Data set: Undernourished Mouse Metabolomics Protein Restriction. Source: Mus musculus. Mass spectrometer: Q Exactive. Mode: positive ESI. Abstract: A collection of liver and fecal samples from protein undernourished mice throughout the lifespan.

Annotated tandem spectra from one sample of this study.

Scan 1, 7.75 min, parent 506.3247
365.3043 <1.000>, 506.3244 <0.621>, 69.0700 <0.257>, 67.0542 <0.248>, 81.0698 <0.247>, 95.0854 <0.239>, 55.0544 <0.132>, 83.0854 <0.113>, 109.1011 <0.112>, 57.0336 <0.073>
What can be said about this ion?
Level 3: LPE 20:2 | C25H48NO7P | [M+H]+.
Peak assignments: 55.0544 C4H7+ | 57.0336 C3H5O+ | 67.0542 C5H7+ | 69.0700 C5H9+ | 81.0698 C6H9+ | 83.0854 C6H11+ | 95.0854 C7H11+ | 109.1011 C8H13+ | 365.3043 C23H41O3+ | 506.3244 C25H49NO7P+ (precursor)

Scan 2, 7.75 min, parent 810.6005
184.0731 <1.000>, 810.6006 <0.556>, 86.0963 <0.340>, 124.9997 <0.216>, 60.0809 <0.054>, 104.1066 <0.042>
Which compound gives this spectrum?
phosphatidylcholine; PC 38:4; C46H84NO8P; [M+H]+.
Peak assignments: 60.0809 C3H10N+ | 86.0963 C5H12N+ | 104.1066 C5H14NO+ | 124.9997 C2H6O4P+ | 184.0731 C5H15NO4P+ | 810.6006 C46H85NO8P+ (precursor)

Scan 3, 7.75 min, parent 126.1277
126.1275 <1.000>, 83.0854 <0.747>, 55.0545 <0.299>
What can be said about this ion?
The ion is C8H16N+.
Peak assignments: 55.0545 C4H7+ (C4H9N lost) | 83.0854 C6H11+ (C2H5N lost) | 126.1275 C8H16N+ (precursor)

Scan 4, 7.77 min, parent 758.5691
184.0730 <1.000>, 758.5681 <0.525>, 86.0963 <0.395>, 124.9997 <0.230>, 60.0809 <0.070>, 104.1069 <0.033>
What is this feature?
phosphatidylcholine; PC 34:2; C42H80NO8P; [M+H]+.
Peak assignments: 60.0809 C3H10N+ | 86.0963 C5H12N+ | 124.9997 C2H6O4P+ | 184.0730 C5H15NO4P+ | 758.5681 C42H81NO8P+ (precursor)

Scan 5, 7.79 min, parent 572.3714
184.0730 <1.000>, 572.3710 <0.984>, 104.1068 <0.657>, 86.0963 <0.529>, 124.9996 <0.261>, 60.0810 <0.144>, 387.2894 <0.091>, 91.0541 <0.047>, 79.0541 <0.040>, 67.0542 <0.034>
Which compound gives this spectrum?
Level 3: LPC 22:4 | C30H54NO7P | [M+H]+.
Peak assignments: 60.0810 C3H10N+ | 86.0963 C5H12N+ | 91.0541 C7H7+ | 104.1068 C5H14NO+ | 124.9996 C2H6O4P+ | 184.0730 C5H15NO4P+ | 387.2894 C25H39O3+ | 572.3710 C30H55NO7P+ (precursor)

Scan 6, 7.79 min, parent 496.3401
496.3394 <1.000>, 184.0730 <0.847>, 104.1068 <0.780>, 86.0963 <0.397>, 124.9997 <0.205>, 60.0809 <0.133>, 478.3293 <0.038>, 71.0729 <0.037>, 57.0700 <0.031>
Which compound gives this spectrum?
lysophosphatidylcholine; LPC 16:0; C24H50NO7P; [M+H]+. Branching and the place of the chain on the backbone are not determined.
Peak assignments: 60.0809 C3H10N+ | 86.0963 C5H12N+ | 104.1068 C5H14NO+ | 124.9997 C2H6O4P+ | 184.0730 C5H15NO4P+ | 478.3293 C24H49NO6P+ (H2O lost) | 496.3394 C24H51NO7P+ (precursor)

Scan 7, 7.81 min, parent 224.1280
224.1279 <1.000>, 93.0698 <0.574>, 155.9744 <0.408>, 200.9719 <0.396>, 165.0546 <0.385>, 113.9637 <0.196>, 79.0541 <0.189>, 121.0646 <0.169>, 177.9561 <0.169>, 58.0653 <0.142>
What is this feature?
The ion is C12H18NO3+.
Peak assignments: 58.0653 C3H8N+ | 79.0541 C6H7+ | 93.0698 C7H9+ | 121.0646 C8H9O+ | 165.0546 C9H9O3+ (C3H9N lost) | 224.1279 C12H18NO3+ (precursor)

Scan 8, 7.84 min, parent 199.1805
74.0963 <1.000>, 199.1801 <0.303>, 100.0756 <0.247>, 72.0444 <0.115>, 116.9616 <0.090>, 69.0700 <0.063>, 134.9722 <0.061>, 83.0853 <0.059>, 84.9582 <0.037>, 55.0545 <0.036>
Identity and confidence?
C11H23N2O+; most likely C11H22N2O as [M+H]+. No structure assigned. Likely class: Organic carbonic acids and derivatives.
Structure candidates for C11H22N2O [M+H]+, most likely first: 3-cyclohexyl-1,1-diethylurea, CCN(CC)C(=O)NC1CCCCC1, p=0.20 | other, p=0.80
Peak assignments: 69.0700 C5H9+ | 72.0444 C3H6NO+ | 74.0963 C4H12N+ | 83.0853 C6H11+ | 100.0756 C5H10NO+ (C6H13N lost) | 199.1801 C11H23N2O+ (precursor)

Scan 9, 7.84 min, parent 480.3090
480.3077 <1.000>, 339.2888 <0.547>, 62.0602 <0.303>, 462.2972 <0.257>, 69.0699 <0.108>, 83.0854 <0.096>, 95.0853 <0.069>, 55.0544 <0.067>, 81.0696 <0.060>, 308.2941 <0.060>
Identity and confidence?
lysophosphatidylethanolamine; LPE 18:1; C23H46NO7P; [M+H]+. The chain is known only by its carbons and double bonds.
Peak assignments: 55.0544 C4H7+ | 62.0602 C2H8NO+ | 69.0699 C5H9+ | 81.0696 C6H9+ | 83.0854 C6H11+ | 95.0853 C7H11+ | 308.2941 C20H38NO+ | 339.2888 C21H39O3+ | 462.2972 C23H45NO6P+ (H2O lost) | 480.3077 C23H47NO7P+ (precursor)

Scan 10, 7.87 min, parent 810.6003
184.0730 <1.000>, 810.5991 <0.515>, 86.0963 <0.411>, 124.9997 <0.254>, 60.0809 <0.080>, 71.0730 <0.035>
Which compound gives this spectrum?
[M+H]+ of PC 38:4, C46H84NO8P (rule-based lipid annotation). Sum composition; the individual chains are not resolved.
Peak assignments: 60.0809 C3H10N+ | 86.0963 C5H12N+ | 124.9997 C2H6O4P+ | 184.0730 C5H15NO4P+ | 810.5991 C46H85NO8P+ (precursor)

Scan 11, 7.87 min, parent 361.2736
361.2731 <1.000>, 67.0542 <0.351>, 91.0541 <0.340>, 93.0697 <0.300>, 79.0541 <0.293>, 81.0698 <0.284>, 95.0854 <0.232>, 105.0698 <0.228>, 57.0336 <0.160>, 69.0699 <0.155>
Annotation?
The ion is C23H37O3+.
Peak assignments: 57.0336 C3H5O+ | 67.0542 C5H7+ | 69.0699 C5H9+ | 79.0541 C6H7+ | 81.0698 C6H9+ | 91.0541 C7H7+ | 93.0697 C7H9+ | 95.0854 C7H11+ | 105.0698 C8H9+ | 361.2731 C23H37O3+ (precursor)

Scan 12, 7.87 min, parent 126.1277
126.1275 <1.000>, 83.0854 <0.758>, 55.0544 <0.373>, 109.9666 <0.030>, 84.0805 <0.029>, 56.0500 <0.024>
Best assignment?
The ion is C8H16N+.
Peak assignments: 55.0544 C4H7+ (C4H9N lost) | 83.0854 C6H11+ (C2H5N lost) | 126.1275 C8H16N+ (precursor)

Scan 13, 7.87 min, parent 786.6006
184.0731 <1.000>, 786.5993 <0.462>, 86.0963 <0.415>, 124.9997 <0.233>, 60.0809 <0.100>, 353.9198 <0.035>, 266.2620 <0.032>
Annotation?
Fragments are those of a phosphatidylcholine. Mass fits PC 36:2, C44H84NO8P, as [M+H]+.
Peak assignments: 60.0809 C3H10N+ | 86.0963 C5H12N+ | 124.9997 C2H6O4P+ | 184.0731 C5H15NO4P+ | 786.5993 C44H85NO8P+ (precursor)

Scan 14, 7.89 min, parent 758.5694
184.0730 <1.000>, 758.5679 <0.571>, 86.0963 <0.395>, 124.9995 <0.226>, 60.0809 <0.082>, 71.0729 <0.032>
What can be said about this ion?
phosphatidylcholine; PC 34:2; C42H80NO8P; [M+H]+. Sum composition; the individual chains are not resolved.
Peak assignments: 60.0809 C3H10N+ | 86.0963 C5H12N+ | 124.9995 C2H6O4P+ | 184.0730 C5H15NO4P+ | 758.5679 C42H81NO8P+ (precursor)

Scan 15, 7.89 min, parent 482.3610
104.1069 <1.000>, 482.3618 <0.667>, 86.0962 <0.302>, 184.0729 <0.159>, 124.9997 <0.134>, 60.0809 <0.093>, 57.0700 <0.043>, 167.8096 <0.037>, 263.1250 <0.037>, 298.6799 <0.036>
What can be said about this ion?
C24H52NO6P, seen as [M+H]+: LPC O-16:0. Branching and the place of the chain on the backbone are not determined. Belongs to ether lysophosphatidylcholine.
Peak assignments: 57.0700 C4H9+ | 60.0809 C3H10N+ | 86.0962 C5H12N+ | 104.1069 C5H14NO+ | 124.9997 C2H6O4P+ | 184.0729 C5H15NO4P+ | 482.3618 C24H53NO6P+ (precursor)

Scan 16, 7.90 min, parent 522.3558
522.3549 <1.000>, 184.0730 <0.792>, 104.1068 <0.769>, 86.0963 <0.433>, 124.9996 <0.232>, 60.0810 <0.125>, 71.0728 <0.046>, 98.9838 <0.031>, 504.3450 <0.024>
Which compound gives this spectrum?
lysophosphatidylcholine; LPC 18:1; C26H52NO7P; [M+H]+. The chain is known only by its carbons and double bonds.
Peak assignments: 60.0810 C3H10N+ | 86.0963 C5H12N+ | 104.1068 C5H14NO+ | 124.9996 C2H6O4P+ | 184.0730 C5H15NO4P+ | 522.3549 C26H53NO7P+ (precursor)

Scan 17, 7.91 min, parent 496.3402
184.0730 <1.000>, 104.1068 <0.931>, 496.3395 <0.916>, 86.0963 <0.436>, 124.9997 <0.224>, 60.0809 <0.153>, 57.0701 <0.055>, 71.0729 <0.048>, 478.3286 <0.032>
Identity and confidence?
Fragments are those of a lysophosphatidylcholine. Mass fits LPC 16:0, C24H50NO7P, as [M+H]+. The spectrum gives chain length, not branching or attachment site.
Peak assignments: 57.0701 C4H9+ | 60.0809 C3H10N+ | 86.0963 C5H12N+ | 104.1068 C5H14NO+ | 124.9997 C2H6O4P+ | 184.0730 C5H15NO4P+ | 496.3395 C24H51NO7P+ (precursor)

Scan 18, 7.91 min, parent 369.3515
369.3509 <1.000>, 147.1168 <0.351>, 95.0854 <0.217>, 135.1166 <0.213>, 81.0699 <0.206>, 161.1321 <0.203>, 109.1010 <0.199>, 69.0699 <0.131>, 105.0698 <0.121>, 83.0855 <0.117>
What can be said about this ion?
The ion is C27H45+. Likely class: Steroids and steroid derivatives.
Peak assignments: 69.0699 C5H9+ | 81.0699 C6H9+ | 83.0855 C6H11+ | 95.0854 C7H11+ | 105.0698 C8H9+ | 109.1010 C8H13+ | 135.1166 C10H15+ | 147.1168 C11H15+ | 161.1321 C12H17+ | 369.3509 C27H45+ (precursor)

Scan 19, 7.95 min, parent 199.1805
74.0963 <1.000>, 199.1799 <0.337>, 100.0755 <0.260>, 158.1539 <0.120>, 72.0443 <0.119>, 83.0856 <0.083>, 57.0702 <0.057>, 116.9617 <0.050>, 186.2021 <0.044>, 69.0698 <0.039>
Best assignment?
C11H23N2O+; most likely C11H22N2O as [M+H]+. No structure assigned. Likely class: Organic carbonic acids and derivatives.
Structure candidates for C11H22N2O [M+H]+, most likely first: 3-cyclohexyl-1,1-diethylurea, CCN(CC)C(=O)NC1CCCCC1, p=0.20 | other, p=0.80
Peak assignments: 57.0702 C4H9+ | 72.0443 C3H6NO+ | 74.0963 C4H12N+ | 83.0856 C6H11+ | 100.0755 C5H10NO+ (C6H13N lost) | 158.1539 C9H20NO+ (C2H3N lost) | 199.1799 C11H23N2O+ (precursor)

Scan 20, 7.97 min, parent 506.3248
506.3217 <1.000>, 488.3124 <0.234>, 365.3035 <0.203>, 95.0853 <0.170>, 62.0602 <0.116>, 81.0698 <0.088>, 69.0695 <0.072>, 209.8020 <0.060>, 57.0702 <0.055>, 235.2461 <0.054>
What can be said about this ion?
Lipid: LPE 20:2 (C25H48NO7P, [M+H]+). Double-bond position and branching are not determined.
Peak assignments: 57.0702 C4H9+ | 62.0602 C2H8NO+ | 69.0695 C5H9+ | 81.0698 C6H9+ | 95.0853 C7H11+ | 365.3035 C23H41O3+ | 488.3124 C25H47NO6P+ (H2O lost) | 506.3217 C25H49NO7P+ (precursor)

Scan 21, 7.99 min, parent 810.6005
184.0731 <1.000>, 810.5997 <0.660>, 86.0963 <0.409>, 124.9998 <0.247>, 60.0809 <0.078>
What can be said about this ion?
Lipid: PC 38:4 (C46H84NO8P, [M+H]+). Only the total of carbons and double bonds is known.
Peak assignments: 60.0809 C3H10N+ | 86.0963 C5H12N+ | 124.9998 C2H6O4P+ | 184.0731 C5H15NO4P+ | 810.5997 C46H85NO8P+ (precursor)

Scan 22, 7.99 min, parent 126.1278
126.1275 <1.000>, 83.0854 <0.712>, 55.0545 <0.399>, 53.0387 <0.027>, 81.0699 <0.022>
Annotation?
The ion is C8H16N+. Likely class: Organonitrogen compounds.
Peak assignments: 55.0545 C4H7+ (C4H9N lost) | 83.0854 C6H11+ (C2H5N lost) | 126.1275 C8H16N+ (precursor)

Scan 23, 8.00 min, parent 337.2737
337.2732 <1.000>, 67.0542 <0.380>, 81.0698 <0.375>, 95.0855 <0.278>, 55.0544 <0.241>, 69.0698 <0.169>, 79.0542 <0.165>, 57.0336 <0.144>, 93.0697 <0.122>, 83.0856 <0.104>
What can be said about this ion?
The ion is C21H37O3+.
Peak assignments: 55.0544 C4H7+ | 57.0336 C3H5O+ | 67.0542 C5H7+ | 69.0698 C5H9+ | 79.0542 C6H7+ | 81.0698 C6H9+ | 83.0856 C6H11+ | 93.0697 C7H9+ | 95.0855 C7H11+ | 337.2732 C21H37O3+ (precursor)

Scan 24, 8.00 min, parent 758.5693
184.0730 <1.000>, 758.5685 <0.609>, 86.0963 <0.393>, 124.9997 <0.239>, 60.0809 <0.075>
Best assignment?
phosphatidylcholine; PC 34:2; C42H80NO8P; [M+H]+.
Peak assignments: 60.0809 C3H10N+ | 86.0963 C5H12N+ | 124.9997 C2H6O4P+ | 184.0730 C5H15NO4P+ | 758.5685 C42H81NO8P+ (precursor)

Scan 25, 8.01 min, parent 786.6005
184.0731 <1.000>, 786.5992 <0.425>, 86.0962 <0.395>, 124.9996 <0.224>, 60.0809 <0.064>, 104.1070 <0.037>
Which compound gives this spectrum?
PC 36:2, C44H84NO8P, [M+H]+; phosphatidylcholine by its class-specific fragments.
Peak assignments: 60.0809 C3H10N+ | 86.0962 C5H12N+ | 124.9996 C2H6O4P+ | 184.0731 C5H15NO4P+ | 786.5992 C44H85NO8P+ (precursor)

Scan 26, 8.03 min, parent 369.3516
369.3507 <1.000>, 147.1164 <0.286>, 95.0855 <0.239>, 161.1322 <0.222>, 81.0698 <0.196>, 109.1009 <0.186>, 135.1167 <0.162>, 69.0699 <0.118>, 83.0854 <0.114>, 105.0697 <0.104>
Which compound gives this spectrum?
The ion is C27H45+. Likely class: Steroids and steroid derivatives.
Peak assignments: 69.0699 C5H9+ | 81.0698 C6H9+ | 83.0854 C6H11+ | 95.0855 C7H11+ | 105.0697 C8H9+ | 109.1009 C8H13+ | 135.1167 C10H15+ | 147.1164 C11H15+ | 161.1322 C12H17+ | 369.3507 C27H45+ (precursor)

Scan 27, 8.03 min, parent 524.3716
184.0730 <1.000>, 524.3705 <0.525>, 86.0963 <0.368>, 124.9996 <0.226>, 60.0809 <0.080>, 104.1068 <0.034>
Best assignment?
lysophosphatidylcholine; LPC 18:0; C26H54NO7P; [M+H]+. The spectrum gives chain length, not branching or attachment site.
Peak assignments: 60.0809 C3H10N+ | 86.0963 C5H12N+ | 124.9996 C2H6O4P+ | 184.0730 C5H15NO4P+ | 524.3705 C26H55NO7P+ (precursor)

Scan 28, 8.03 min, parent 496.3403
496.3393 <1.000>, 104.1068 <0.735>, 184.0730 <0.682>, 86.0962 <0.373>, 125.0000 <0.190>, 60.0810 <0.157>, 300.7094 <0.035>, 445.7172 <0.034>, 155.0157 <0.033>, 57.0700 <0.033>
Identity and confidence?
Lipid: LPC 16:0 (C24H50NO7P, [M+H]+). Branching and the place of the chain on the backbone are not determined.
Peak assignments: 57.0700 C4H9+ | 60.0810 C3H10N+ | 86.0962 C5H12N+ | 104.1068 C5H14NO+ | 125.0000 C2H6O4P+ | 184.0730 C5H15NO4P+ | 496.3393 C24H51NO7P+ (precursor)

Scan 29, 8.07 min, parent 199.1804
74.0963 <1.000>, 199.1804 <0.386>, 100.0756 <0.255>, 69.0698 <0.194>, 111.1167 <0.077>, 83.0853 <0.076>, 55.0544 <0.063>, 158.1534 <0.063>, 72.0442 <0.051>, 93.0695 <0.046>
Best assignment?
C11H23N2O+; most likely C11H22N2O as [M+H]+. No structure assigned. Likely class: Organic carbonic acids and derivatives.
Structure candidates for C11H22N2O [M+H]+, most likely first: 3-cyclohexyl-1,1-diethylurea, CCN(CC)C(=O)NC1CCCCC1, p=0.20 | other, p=0.80
Peak assignments: 55.0544 C4H7+ | 69.0698 C5H9+ | 72.0442 C3H6NO+ | 74.0963 C4H12N+ | 83.0853 C6H11+ | 93.0695 C7H9+ | 100.0756 C5H10NO+ (C6H13N lost) | 111.1167 C8H15+ (C3H8N2O lost) | 158.1534 C9H20NO+ (C2H3N lost) | 199.1804 C11H23N2O+ (precursor)

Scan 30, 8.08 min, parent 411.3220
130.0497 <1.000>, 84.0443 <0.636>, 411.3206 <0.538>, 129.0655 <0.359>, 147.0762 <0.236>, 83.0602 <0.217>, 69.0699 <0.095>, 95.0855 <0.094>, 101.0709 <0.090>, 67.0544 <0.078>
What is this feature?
C23H43N2O4+; most likely C23H42N2O4 as [M+H]+. No structure assigned. Likely class: Carboxylic acids and derivatives.
Peak assignments: 67.0544 C5H7+ | 69.0699 C5H9+ | 83.0602 C4H7N2+ | 84.0443 C4H6NO+ | 95.0855 C7H11+ | 101.0709 C4H9N2O+ | 129.0655 C5H9N2O2+ | 130.0497 C5H8NO3+ | 147.0762 C5H11N2O3+ | 411.3206 C23H43N2O4+ (precursor)
